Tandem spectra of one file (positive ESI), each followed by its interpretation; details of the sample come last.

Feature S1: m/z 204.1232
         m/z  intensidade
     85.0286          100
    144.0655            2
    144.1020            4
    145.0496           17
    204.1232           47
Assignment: The ion is C9H18NO4+. Class: Carboxylic acids and derivatives. RT = 0.5 min.
Peaks:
  85.0286 C4H5O2+
  144.1020 C7H14NO2+
  145.0496 C6H9O4+
  204.1232 precursor

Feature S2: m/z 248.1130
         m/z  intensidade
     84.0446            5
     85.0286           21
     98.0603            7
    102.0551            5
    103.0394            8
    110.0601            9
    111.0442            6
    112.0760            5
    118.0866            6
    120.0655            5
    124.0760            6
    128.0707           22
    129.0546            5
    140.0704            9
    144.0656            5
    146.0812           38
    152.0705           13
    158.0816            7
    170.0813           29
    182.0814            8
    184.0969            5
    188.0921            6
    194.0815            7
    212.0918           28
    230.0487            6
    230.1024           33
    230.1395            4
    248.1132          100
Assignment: The ion is C10H18NO6+. RT = 0.6 min.
Peaks:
  84.0446 C4H6NO+
  85.0286 C4H5O2+
  98.0603 C5H8NO+
  102.0551 C4H8NO2+
  103.0394 C4H7O3+
  110.0601 C6H8NO+
  111.0442 C6H7O2+
  112.0760 C6H10NO+
  118.0866 C5H12NO2+
  120.0655 C4H10NO3+
  124.0760 C7H10NO+
  128.0707 C6H10NO2+
  129.0546 C6H9O3+
  140.0704 C7H10NO2+
  144.0656 C6H10NO3+
  146.0812 C6H12NO3+
  152.0705 C8H10NO2+
  158.0816 C7H12NO3+
  170.0813 C8H12NO3+
  182.0814 C9H12NO3+
  184.0969 C9H14NO3+
  188.0921 C8H14NO4+
  194.0815 C10H12NO3+
  212.0918 C10H14NO4+
  230.1024 C10H16NO5+
  248.1132 precursor

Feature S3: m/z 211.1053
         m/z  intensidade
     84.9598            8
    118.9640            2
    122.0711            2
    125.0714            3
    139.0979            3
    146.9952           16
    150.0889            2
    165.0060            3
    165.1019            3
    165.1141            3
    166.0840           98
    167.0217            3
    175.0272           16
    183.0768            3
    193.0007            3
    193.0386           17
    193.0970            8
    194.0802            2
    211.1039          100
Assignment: Unassigned. RT = 0.6 min

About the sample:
Sample origin: Fusarium culmorum
Acquired on: Q-Exactive
Preparation in this study: Extracts from PDA agar plates; untargeted LC-MS/MS on a Q-Exactive.
Study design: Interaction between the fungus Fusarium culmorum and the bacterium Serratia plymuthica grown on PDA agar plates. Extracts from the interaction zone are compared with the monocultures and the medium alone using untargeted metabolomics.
This injection: treatment: monoculture; medium: PDA agar
Title: Fusarium - Serratia Interaction
